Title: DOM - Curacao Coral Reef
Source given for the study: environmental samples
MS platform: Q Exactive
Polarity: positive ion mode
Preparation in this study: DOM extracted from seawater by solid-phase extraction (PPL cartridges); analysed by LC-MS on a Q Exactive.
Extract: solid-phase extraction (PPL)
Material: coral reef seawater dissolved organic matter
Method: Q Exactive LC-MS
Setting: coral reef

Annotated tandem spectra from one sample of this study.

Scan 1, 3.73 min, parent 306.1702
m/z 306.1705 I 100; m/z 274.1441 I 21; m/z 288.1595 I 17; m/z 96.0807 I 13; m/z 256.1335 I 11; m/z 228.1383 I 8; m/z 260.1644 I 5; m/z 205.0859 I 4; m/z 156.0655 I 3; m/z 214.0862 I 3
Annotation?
The ion is C17H24NO4+. Confidence 1.00.
Annotated peaks: 96.0807 = C6H10N+; 156.0655 = C7H10NO3+; 205.0859 = C12H13O3+; 228.1383 = C15H18NO+ (C2H6O3 lost); 256.1335 = C16H18NO2+ (CH6O2 lost); 260.1644 = C16H22NO2+ (CH2O2 lost); 274.1441 = C16H20NO3+ (CH4O lost); 288.1595 = C17H22NO3+ (H2O lost); 306.1705 = C17H24NO4+ precursor

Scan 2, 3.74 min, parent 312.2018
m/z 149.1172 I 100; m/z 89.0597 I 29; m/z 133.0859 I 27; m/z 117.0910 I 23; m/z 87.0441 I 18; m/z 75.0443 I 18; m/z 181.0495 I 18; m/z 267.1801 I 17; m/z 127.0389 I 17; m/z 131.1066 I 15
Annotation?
Ion C13H30NO7+, likely [M+NH4]+ of C13H26O7; structure open. Confidence 0.93.
Annotated peaks: 75.0443 = C3H7O2+; 87.0441 = C4H7O2+; 89.0597 = C4H9O2+; 117.0910 = C6H13O2+; 127.0389 = C6H7O3+; 131.1066 = C7H15O2+; 133.0859 = C6H13O3+; 149.1172 = C7H17O3+; 267.1801 = C12H27O6+ (CH3NO lost)

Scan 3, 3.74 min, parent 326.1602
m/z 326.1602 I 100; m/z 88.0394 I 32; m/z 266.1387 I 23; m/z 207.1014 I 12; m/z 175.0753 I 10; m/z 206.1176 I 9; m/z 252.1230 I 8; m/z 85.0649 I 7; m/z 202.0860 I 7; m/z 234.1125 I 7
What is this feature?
Ion C16H24NO6+, likely [M+H]+ of C16H23NO6; structure open. Class: Carboxylic acids and derivatives. Confidence 0.87.
Annotated peaks: 85.0649 = C5H9O+; 88.0394 = C3H6NO2+; 175.0753 = C11H11O2+; 206.1176 = C12H16NO2+; 207.1014 = C12H15O3+; 234.1125 = C13H16NO3+ (C3H8O3 lost); 252.1230 = C13H18NO4+ (C3H6O2 lost); 266.1387 = C14H20NO4+ (C2H4O2 lost); 326.1602 = C16H24NO6+ precursor

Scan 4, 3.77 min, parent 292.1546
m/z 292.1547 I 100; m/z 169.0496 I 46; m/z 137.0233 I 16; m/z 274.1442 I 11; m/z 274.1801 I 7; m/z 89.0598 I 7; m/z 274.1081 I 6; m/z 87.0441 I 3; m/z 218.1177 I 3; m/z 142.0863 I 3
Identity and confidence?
The ion is C16H22NO4+. Confidence 0.97.
Annotated peaks: 87.0441 = C4H7O2+; 137.0233 = C7H5O3+; 142.0863 = C7H12NO2+; 169.0496 = C8H9O4+; 218.1177 = C13H16NO2+ (C3H6O2 lost); 274.1442 = C16H20NO3+ (H2O lost); 292.1547 = C16H22NO4+ precursor

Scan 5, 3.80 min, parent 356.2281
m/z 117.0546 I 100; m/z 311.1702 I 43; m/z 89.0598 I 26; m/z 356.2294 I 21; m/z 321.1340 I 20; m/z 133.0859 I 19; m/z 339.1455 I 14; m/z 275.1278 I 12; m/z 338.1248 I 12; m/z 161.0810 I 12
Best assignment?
Ion C15H34NO8+, likely [M+NH4]+ of C15H30O8; structure open. Confidence 0.95.
Annotated peaks: 89.0598 = C4H9O2+; 117.0546 = C5H9O3+; 133.0859 = C6H13O3+; 161.0810 = C7H13O4+; 311.1702 = C13H27O8+ (C2H7N lost); 356.2294 = C15H34NO8+ precursor
